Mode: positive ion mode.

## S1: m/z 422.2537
DOMINANT | 169.0862 [C9H13O3+]
MAJOR | 109.0651 [C7H9O+] / 133.1013 [C10H13+]
MINOR | 81.0701 [C6H9+] / 93.0699 [C7H9+] / 95.0856 [C7H11+] / 105.0701 [C8H9+] / 107.0857 [C8H11+] / 109.1012 [C8H13+] / 119.0857 [C9H11+] / 131.0857 [C10H11+] / 135.0803 [C9H11O+] / 137.0598 [C8H9O2+] / 145.1015 [C11H13+] / 149.0963 [C10H13O+] / 151.1118 [C10H15O+] / 155.0704 [C8H11O3+] / 171.1171 [C13H15+] / 197.0807 [C10H13O4+] / 295.1694 [C20H23O2+] / 373.2015 [C22H29O5+ (CH7NO lost)] / 387.2146
C23H36NO6+; most likely C23H32O6 as [M+NH4]+. No structure assigned. Confidence 0.97. Eluted at 9.9 min.

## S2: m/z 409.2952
DOMINANT | 81.0701 [C6H9+] / 93.0701 [C7H9+] / 95.0856 [C7H11+] / 107.0857 [C8H11+] / 109.1014 [C8H13+] / 121.1012 [C9H13+] / 133.1014 [C10H13+]
MAJOR | 99.0807 [C6H11O+] / 105.0701 [C8H9+] / 109.0649 [C7H9O+] / 119.0857 [C9H11+] / 123.0805 [C8H11O+] / 131.0858 [C10H11+] / 135.1170 [C10H15+] / 145.1014 [C11H13+] / 147.1169 [C11H15+] / 151.1119 [C10H15O+] / 159.1177 [C12H15+] / 177.1638 [C13H21+] / 195.1743 [C13H23O+] / 211.1329 [C12H19O3+] / 213.1842 [C13H25O2+]
C24H41O5+; most likely C24H40O5 as [M+H]+. No structure assigned. Confidence 0.85. Eluted at 9.8 min.

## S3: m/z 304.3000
DOMINANT | 304.3001 [C21H38N+ precursor]
MAJOR | 91.0543 [C7H7+] / 212.2374 [C14H30N+ (C7H8 lost)]
Ion formula C21H38N+; adduct and structure open. Likely class: Benzene and substituted derivatives. Confidence 1.00. Eluted at 9.7 min.

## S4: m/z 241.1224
DOMINANT | 199.1119 [C14H15O+ (C2H2O lost)]
MAJOR | 141.0911 [C8H13O2+] / 153.0912 [C9H13O2+ (C7H4 lost)] / 185.1174 / 241.1227 [C16H17O2+ precursor]
MINOR | 85.0286 [C4H5O2+] / 127.0755 [C7H11O2+] / 149.0963 [C10H13O+ (C6H4O lost)] / 167.1068 / 197.0963 [C14H13O+ (C2H4O lost)] / 198.1040 [C14H14O+•] / 213.1276 [C15H17O+ (CO lost)] / 226.0988
TRACE | 107.0857 / 121.1012 / 131.0856 / 143.0857 / 145.1013 / 163.1119 / 171.1170 [C13H15+ (C3H2O2 lost)] / 181.1016 / 191.1067
Ion formula C16H17O2+; adduct and structure open. Confidence 1.00. Eluted at 10.0 min.

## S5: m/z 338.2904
DOMINANT | 89.0599
MAJOR | 107.0857 [C8H11+] / 109.1014 [C8H13+] / 123.1171 [C9H15+] / 133.0861 / 149.1328 [C11H17+] / 195.1229 [C8H19O5+] / 250.1077 / 289.1801 / 303.1961 / 303.2323 / 321.1693 / 321.2061 / 321.2641 [C17H37O5+ (NH3 lost)]
MINOR | 81.0701 [C6H9+] / 95.0857 [C7H11+] / 121.1014 [C9H13+] / 133.1011 [C10H13+] / 261.1492 / 275.2008 / 289.1442 / 303.1590
C17H40NO5+; most likely C17H36O5 as [M+NH4]+. No structure assigned. Likely class: Organooxygen compounds. Confidence 0.96. Eluted at 9.9 min.

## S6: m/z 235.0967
DOMINANT | 175.0756 [C11H11O2+ (C2H4O2 lost)]
MAJOR | 147.0806 [C10H11O+ (C3H4O3 lost)] / 207.1018 [C12H15O3+ (CO lost)]
MINOR | 91.0544 [C7H7+] / 119.0857 [C9H11+] / 165.0912 [C10H13O2+ (C3H2O2 lost)] / 191.1068
TRACE | 105.0701 / 109.0650 / 129.0700 [C10H9+] / 161.0961 [C11H13O+ (C2H2O3 lost)] / 176.0834 / 179.1069 / 235.0963 [C13H15O4+ precursor]
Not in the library, but it fragments like 5-Methylmellein (Cc1ccc(O)c2c1CC(C)OC2=O) offset by +42.0106 = +C2H2O. Ion C13H15O4+, neutral C13H14O4. Suggests an acetyl group added. The link is tentative. Eluted at 9.9 min.

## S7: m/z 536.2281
DOMINANT | 135.0806 [C9H11O+]
MAJOR | 393.1338 [C23H21O6+]
MINOR | 107.0493 [C7H7O+] / 238.1805 [C14H24NO2+] / 444.3478 / 501.1905 [C30H29O7+ (H2O + NH3 lost)] / 518.3848
TRACE | 81.0702 / 95.0493 / 95.0856 [C7H11+] / 107.0856 / 109.1013 / 121.1013 / 131.0858 / 133.1013 / 147.1168 / 151.1122 / 156.1023 / 184.0736 / 255.1023 [C16H15O3+] / 426.3380 / 500.3748
C30H34NO8+; most likely C30H30O8 as [M+NH4]+. No structure assigned. Likely class: Benzene and substituted derivatives. Confidence 0.94. Eluted at 9.9 min.

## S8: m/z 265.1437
DOMINANT | 107.0493 [C7H7O+] / 177.0548 [C10H9O3+ (C5H12O lost)] / 265.1438 [C15H21O4+ precursor]
MAJOR | 205.1226 [C13H17O2+ (C2H4O2 lost)] / 233.1176 [C14H17O3+ (CH4O lost)]
MINOR | 79.0545 [C6H7+] / 145.1013 [C11H13+] / 149.0600 [C9H9O2+] / 159.0444 / 159.1171 [C12H15+] / 187.1120 [C13H15O+ (C2H6O3 lost)] / 215.1070 [C14H15O2+ (CH6O2 lost)]
TRACE | 97.0650 / 107.0856 / 149.0963 [C10H13O+] / 159.0809 [C11H11O+] / 163.1120 [C11H15O+] / 173.0964 [C12H13O+ (C3H8O3 lost)] / 177.1275 [C12H17O+ (C3H4O3 lost)] / 191.1067 [C12H15O2+ (C3H6O2 lost)] / 235.1331 [C14H19O3+ (CH2O lost)] / 247.1328 [C15H19O3+ (H2O lost)]
Ion formula C15H21O4+; adduct and structure open. Confidence 1.00. Eluted at 9.7 min.

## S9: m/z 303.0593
DOMINANT | 131.0857 [C10H11+] / 145.1014 [C11H13+] / 149.0963 [C10H13O+] / 223.1332 [C13H19O3+ (HBr lost)]
MAJOR | 163.1120 [C11H15O+] / 191.1069 [C12H15O2+] / 205.1226 [C13H17O2+ (H3BrO lost)]
MINOR | 79.0545 [C6H7+] / 91.0543 [C7H7+] / 93.0700 [C7H9+] / 105.0700 [C8H9+] / 107.0493 [C7H7O+] / 107.0856 [C8H11+] / 119.0857 [C9H11+] / 121.0649 [C8H9O+] / 121.1013 [C9H13+] / 167.0706 [C9H11O3+] / 173.0964 [C12H13O+] / 229.0225 [C10H14BrO+ (C3H6O2 lost)]
TRACE | 117.0700 [C9H9+] / 135.1169 [C10H15+] / 147.0806 [C10H11O+]
C13H20BrO3+; most likely C13H19BrO3 as [M+H]+. No structure assigned. Confidence 0.91. Eluted at 9.9 min.

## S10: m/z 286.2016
DOMINANT | 195.1382 [C12H19O2+ (C3H9NO2 lost)] / 269.1751 [C15H25O4+ (NH3 lost)]
MAJOR | 251.2012
MINOR | 95.0856 [C7H11+] / 107.0856 [C8H11+] / 109.1014 [C8H13+] / 121.1015 [C9H13+] / 135.0806 [C9H11O+] / 135.1168 [C10H15+] / 137.0966 [C9H13O+] / 139.0757 [C8H11O2+] / 149.1328 [C11H17+] / 175.1481 [C13H19+] / 191.1425 [C13H19O+ (C2H9NO3 lost)] / 193.1587 [C13H21O+ (C2H7NO3 lost)] / 195.1022 / 205.1952 / 233.1909 / 237.1122 / 237.1488 [C14H21O3+ (CH7NO lost)] / 254.1104 / 269.2110
C15H28NO4+; most likely C15H24O4 as [M+NH4]+. No structure assigned. Confidence 0.94. Eluted at 9.8 min.

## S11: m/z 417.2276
DOMINANT | 219.1383 [C14H19O2+]
MAJOR | 187.0756 [C12H11O2+] / 243.1383 [C16H19O2+]
MINOR | 93.0700 [C7H9+] / 163.0755 [C10H11O2+] / 177.0913 [C11H13O2+] / 181.0864 [C10H13O3+] / 229.1223 [C15H17O2+] / 255.1383 [C17H19O2+] / 307.1696 [C21H23O2+] / 381.2056 [C24H29O4+ (2 H2O lost)] / 417.2281 [C24H33O6+ precursor]
TRACE | 95.0857 / 119.0856 [C9H11+] / 133.1015 [C10H13+] / 149.0964 [C10H13O+] / 153.0912 [C9H13O2+] / 164.0836 / 191.1067 [C12H15O2+] / 231.1376 [C15H19O2+] / 241.1224 [C16H17O2+] / 399.2135
Ion formula C24H33O6+; adduct and structure open. Confidence 1.00. Eluted at 9.8 min.

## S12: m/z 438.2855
DOMINANT | 133.1014 [C10H13+] / 211.1331 [C12H19O3+]
MAJOR | 151.1120 [C10H15O+] / 193.1225 [C12H17O2+]
MINOR | 93.0701 [C7H9+] / 105.0700 [C8H9+] / 107.0856 [C8H11+] / 131.0857 [C10H11+] / 137.0601 [C8H9O2+] / 147.1170 [C11H15+] / 155.0705 [C8H11O3+] / 175.1120 [C12H15O+]
TRACE | 81.0700 / 91.0544 [C7H7+] / 95.0492 / 109.0651 [C7H9O+] / 109.1013 / 119.0857 / 149.0964 / 151.0759 [C9H11O2+] / 165.1276 / 167.0706 [C9H11O3+]
Ion formula C24H40NO6+; adduct and structure open. Confidence 1.00. Eluted at 9.6 min.

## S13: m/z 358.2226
DOMINANT | 115.0391 [C5H7O3+]
MAJOR | 153.0912 [C9H13O2+]
MINOR | 87.0442 [C4H7O2+] / 107.0857 [C8H11+] / 109.0650 [C7H9O+] / 149.0963 [C10H13O+] / 151.0755 [C9H11O2+] / 165.0915 [C10H13O2+] / 179.1067 [C11H15O2+] / 205.1226 / 207.1016 / 209.1538 [C13H21O2+] / 263.1647 [C16H23O3+ (C2H9NO3 lost)] / 295.1914 [C17H27O4+ (CH5NO2 lost)] / 305.1752 [C18H25O4+ (2 H2O + NH3 lost)] / 309.1702 [C17H25O5+ (CH7NO lost)]
TRACE | 95.0857 [C7H11+] / 109.1013 [C8H13+] / 119.0855 [C9H11+] / 121.1012 [C9H13+] / 133.1013 [C10H13+] / 193.1228 [C12H17O2+]
C18H32NO6+; most likely C18H28O6 as [M+NH4]+. No structure assigned. Confidence 0.96. Eluted at 9.6 min.

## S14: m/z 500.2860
DOMINANT | 123.0442 [C7H7O2+] / 139.0755 [C8H11O2+] / 183.0654 [C9H11O4+]
MAJOR | 91.0544 [C7H7+] / 93.0700 [C7H9+] / 109.0650 [C7H9O+] / 111.0806 [C7H11O+] / 125.0599 [C7H9O2+] / 133.1013 [C10H13+] / 137.0599 [C8H9O2+] / 151.1120 [C10H15O+] / 155.0705 [C8H11O3+] / 165.0549 [C9H9O3+] / 167.0706 [C9H11O3+] / 169.0862 [C9H13O3+] / 181.0862 [C10H13O3+] / 193.1226 [C12H17O2+] / 199.0966 [C10H15O4+]
MINOR | 95.0493 [C6H7O+] / 121.0649 [C8H9O+] / 123.0805 [C8H11O+] / 149.0964 [C10H13O+]
C25H42NO9+; most likely C25H38O9 as [M+NH4]+. No structure assigned. Confidence 0.96. Eluted at 9.8 min.

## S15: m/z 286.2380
DOMINANT | 254.2117 [C15H28NO2+ (CH4O lost)]
MINOR | 81.0701 [C6H9+] / 83.0857 [C6H11+] / 93.0701 [C7H9+] / 95.0856 [C7H11+] / 107.0857 [C8H11+] / 109.1014 [C8H13+] / 121.1013 [C9H13+] / 135.1169 [C10H15+] / 163.1484 / 191.1433 [C13H19O+ (C3H13NO2 lost)] / 191.1796 [C14H23+ (C2H9NO3 lost)] / 208.2061 [C14H26N+ (C2H6O3 lost)] / 209.1539 [C13H21O2+ (C3H11NO lost)] / 209.1897 [C14H25O+ (C2H7NO2 lost)] / 236.2012 [C15H26NO+ (CH6O2 lost)] / 251.2012 [C16H27O2+ (H2O + NH3 lost)] / 268.3000
TRACE | 135.0807 [C9H11O+] / 152.1433 [C10H18N+] / 167.1067 / 269.1765
Ion formula C16H32NO3+; adduct and structure open. Confidence 1.00. Eluted at 9.9 min.

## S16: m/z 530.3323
DOMINANT | 119.0857 [C9H11+] / 133.1013 [C10H13+] / 161.1327 [C12H17+] / 175.1484 [C13H19+] / 241.1953 [C18H25+] / 259.2060 [C18H27O+]
MAJOR | 81.0701 [C6H9+] / 91.0544 [C7H7+] / 93.0700 [C7H9+] / 95.0856 [C7H11+] / 105.0700 [C8H9+] / 107.0857 [C8H11+] / 121.1013 [C9H13+] / 131.0857 [C10H11+] / 145.1014 [C11H13+] / 147.1171 [C11H15+] / 149.0964 [C10H13O+] / 159.1170 [C12H15+] / 171.1170 [C13H15+] / 173.1328 [C13H17+] / 185.1325 [C14H17+] / 351.2542 [C21H35O4+]
C27H48NO9+; most likely C27H44O9 as [M+NH4]+. No structure assigned. Confidence 0.96. Eluted at 9.7 min.

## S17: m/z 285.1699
DOMINANT | 167.1069 [C10H15O2+] / 169.0862 [C9H13O3+] / 211.1329 [C12H19O3+ (C3H6O2 lost)]
MAJOR | 111.0806 [C7H11O+] / 151.0756 [C9H11O2+] / 179.1433 [C12H19O+] / 197.1536 [C12H21O2+ (C3H4O3 lost)] / 207.1381 [C13H19O2+ (C2H6O3 lost)] / 225.1481 [C13H21O3+ (C2H4O2 lost)] / 253.1438 [C14H21O4+ (CH4O lost)] / 267.1588 [C15H23O4+ (H2O lost)]
MINOR | 95.0857 [C7H11+] / 97.0649 [C6H9O+] / 109.0649 [C7H9O+] / 123.0806 [C8H11O+] / 137.1327 [C10H17+] / 139.0756 [C8H11O2+] / 141.0911 [C8H13O2+] / 165.1278 [C11H17O+] / 179.1077 [C11H15O2+] / 183.1017 [C10H15O3+] / 239.1636 [C14H23O3+ (CH2O2 lost)]
C15H25O5+; most likely C15H24O5 as [M+H]+. No structure assigned. Confidence 0.91. Eluted at 9.9 min.

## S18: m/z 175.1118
DOMINANT | 131.0857 [C10H11+ (C2H4O lost)] / 133.1013 [C10H13+ (C2H2O lost)] / 175.1119 [C12H15O+ precursor]
MAJOR | 91.0544 [C7H7+ (C5H8O lost)] / 105.0700 [C8H9+ (C4H6O lost)] / 119.0857 [C9H11+ (C3H4O lost)] / 147.1170 [C11H15+ (CO lost)]
MINOR | 81.0702 [C6H9+ (C6H6O lost)] / 107.0857 [C8H11+ (C4H4O lost)] / 129.0701 [C10H9+ (C2H6O lost)] / 133.0650 [C9H9O+ (C3H6 lost)] / 142.0778 / 147.0806 [C10H11O+ (C2H4 lost)] / 157.1013 [C12H13+ (H2O lost)]
TRACE | 79.0545 / 83.0495 / 93.0701 [C7H9+ (C5H6O lost)] / 95.0494 / 115.0547 / 117.0701 [C9H9+ (C3H6O lost)]
Ion formula C12H15O+; adduct and structure open. Confidence 1.00. Eluted at 9.7 min.

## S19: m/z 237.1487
DOMINANT | 237.1493 [C14H21O3+ precursor]
MAJOR | 153.0912 [C9H13O2+ (C5H8O lost)] / 219.1383 [C14H19O2+ (H2O lost)]
MINOR | 107.0856 [C8H11+] / 123.0805 [C8H11O+] / 127.0755 / 135.0806 [C9H11O+] / 163.0757 [C10H11O2+ (C4H10O lost)] / 173.1327 [C13H17+ (CH2O2 + H2O lost)] / 175.1483 [C13H19+ (CH2O3 lost)] / 191.1432 [C13H19O+ (CH2O2 lost)] / 209.1538 [C13H21O2+ (CO lost)]
TRACE | 81.0701 [C6H9+] / 109.0650 [C7H9O+] / 119.0856 [C9H11+] / 121.1013 [C9H13+] / 131.0857 [C10H11+] / 133.1013 [C10H13+] / 145.1014 [C11H13+ (C3H8O3 lost)] / 149.0962 [C10H13O+ (C4H8O2 lost)] / 177.1276 [C12H17O+ (C2H4O2 lost)] / 193.1587
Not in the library, but it fragments like Terrecyclic Acid (C=C1C(=O)CC2C3CCC(C(=O)O)C12CC3(C)C) offset by -12.0000 = -C. Likely C14H20O3, observed as [M+H]+. The link is tentative. Eluted at 9.9 min.

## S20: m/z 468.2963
DOMINANT | 209.1176 [C12H17O3+] / 419.2438 [C24H35O6+ (CH7NO lost)]
MAJOR | 131.0857 [C10H11+] / 149.0964 [C10H13O+] / 191.1069 [C12H15O2+]
MINOR | 79.0545 [C6H7+] / 93.0701 [C7H9+] / 105.0700 [C8H9+] / 107.0857 [C8H11+] / 119.0858 [C9H11+] / 121.0650 [C8H9O+] / 121.1014 [C9H13+] / 133.1014 [C10H13+] / 145.1014 [C11H13+] / 147.1170 [C11H15+] / 151.1120 [C10H15O+] / 163.1120 [C11H15O+] / 165.0914 [C10H13O2+] / 167.1070 [C10H15O2+] / 193.1225 [C12H17O2+] / 269.1386 [C14H21O5+] / 359.2223 [C22H31O4+]
C25H42NO7+; most likely C25H38O7 as [M+NH4]+. No structure assigned. Confidence 0.96. Eluted at 9.7 min.

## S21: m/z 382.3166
DOMINANT | 89.0599 [C4H9O2+] / 133.0861 [C6H13O3+]
MAJOR | 239.1490 [C10H23O6+] / 365.2899 [C19H41O6+ (NH3 lost)]
MINOR | 85.1014 [C6H13+] / 95.0857 [C7H11+] / 107.0856 [C8H11+] / 119.0856 [C9H11+] / 121.1012 [C9H13+] / 133.1009 [C10H13+] / 147.1170 [C11H15+] / 151.1117 [C10H15O+] / 177.1124 [C8H17O4+] / 215.2011 / 225.1476 / 333.1703
TRACE | 81.0701 [C6H9+] / 109.1014 [C8H13+] / 151.0975 [C6H15O4+] / 155.1069 [C9H15O2+] / 175.1123 [C12H15O+] / 347.2221
C19H44NO6+; most likely C19H40O6 as [M+NH4]+. No structure assigned. Confidence 0.95. Eluted at 9.9 min.
Ranked candidates for C19H40O6 [M+NH4]+: 3,6,9,12,15-Pentaoxatetracosan-1-ol, CCCCCCCCCOCCOCCOCCOCCOCCO, p=30% | CC(C)CCCCCCOCCOCCOCCOCCOCCO, p=5% | CCCCCC(C)CCOCCOCCOCCOCCOCCO, p=3% | not listed, p=62%

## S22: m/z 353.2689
DOMINANT | 85.1014 [C6H13+] / 109.1013 [C8H13+]
MAJOR | 81.0702 [C6H9+] / 83.0494 [C5H7O+] / 93.0700 [C7H9+] / 95.0857 [C7H11+] / 105.0700 [C8H9+] / 107.0857 [C8H11+] / 119.0857 [C9H11+] / 121.1013 [C9H13+] / 131.0858 [C10H11+] / 133.1014 [C10H13+] / 145.1015 [C11H13+] / 147.1171 [C11H15+] / 151.1120 [C10H15O+] / 173.1327 [C13H17+] / 317.2470 [C21H33O2+ (2 H2O lost)] / 318.2151
MINOR | 159.1169 [C12H15+] / 161.1326 [C12H17+] / 287.2371 [C20H31O+ (CH6O3 lost)] / 299.2366 [C21H31O+ (3 H2O lost)]
C21H37O4+; most likely C21H36O4 as [M+H]+. No structure assigned. Confidence 0.83. Eluted at 9.7 min.
Ranked candidates for C21H36O4 [M+H]+: CCCCCC(C)(O)C=CC1CCC(=O)C1CCCCCCC(=O)O, p=6% | 7-[2-hydroxy-5-(3-oxonon-1-enyl)cyclopentyl]heptanoic acid, CCCCCCC(=O)C=CC1CCC(O)C1CCCCCCC(=O)O, p=4% | CCCCC(C)C(O)C=CC1CCC(=O)C1CCCCCCC(=O)O, p=4% | not listed, p=86%

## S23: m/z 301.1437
DOMINANT | 121.0649 [C8H9O+] / 301.1438 [C18H21O4+ precursor]
MAJOR | 95.0492 [C6H7O+] / 241.1225 [C16H17O2+ (C2H4O2 lost)] / 255.1381 [C17H19O2+ (CH2O2 lost)]
MINOR | 145.0648 [C10H9O+] / 159.0806 [C11H11O+] / 171.0805 [C12H11O+] / 173.0962 [C12H13O+] / 175.0754 [C11H11O2+] / 185.0962 [C13H13O+] / 187.0755 [C12H11O2+] / 199.0754 [C13H11O2+] / 199.1117 [C14H15O+] / 213.0917 [C14H13O2+ (C4H8O2 lost)] / 213.1273 [C15H17O+ (C3H4O3 lost)] / 227.1431 [C16H19O+ (C2H2O3 lost)] / 231.0655 [C13H11O4+ (C5H10 lost)] / 233.0810 [C13H13O4+ (C5H8 lost)] / 245.0810 [C14H13O4+ (C4H8 lost)] / 273.1486 [C17H21O3+ (CO lost)] / 283.1335 [C18H19O3+ (H2O lost)]
Ion formula C18H21O4+; adduct and structure open. Confidence 1.00. Eluted at 9.9 min.

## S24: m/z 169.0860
DOMINANT | 109.0650 [C7H9O+ (C2H4O2 lost)]
MAJOR | 81.0701 [C6H9+ (C3H4O3 lost)]
MINOR | 91.0544 [C7H7+ (C2H6O3 lost)] / 95.0493 [C6H7O+ (C3H6O2 lost)] / 124.1123 / 137.0599 [C8H9O2+ (CH4O lost)] / 169.0865 [C9H13O3+ precursor]
TRACE | 79.0546 / 93.0701 / 99.0806 / 100.1122 / 107.0857 / 125.1075 / 127.0756 / 141.0911 / 151.0753 / 155.0705
Ion formula C9H13O3+; adduct and structure open. Confidence 1.00. Eluted at 9.7 min.

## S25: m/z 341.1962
DOMINANT | 207.1017 [C12H15O3+]
MAJOR | 235.0967 / 267.1228 [C14H19O5+ (C4H10O lost)]
MINOR | 85.0285 [C4H5O2+] / 113.0234 [C5H5O3+] / 145.0497 [C6H9O4+] / 197.1537 [C12H21O2+] / 253.1071 [C13H17O5+ (C5H12O lost)]
TRACE | 115.0390 / 127.0754 / 141.0910 / 179.1066
C18H29O6+; most likely C18H28O6 as [M+H]+. No structure assigned. Confidence 0.90. Eluted at 9.8 min.

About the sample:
Source given for the study: Ocean Environmental Samples
Acquired on: Q Exactive
Run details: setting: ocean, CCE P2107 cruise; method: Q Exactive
Project: 220420 CCEP2107JA EnvMetabOrbi
Tags: Ocean
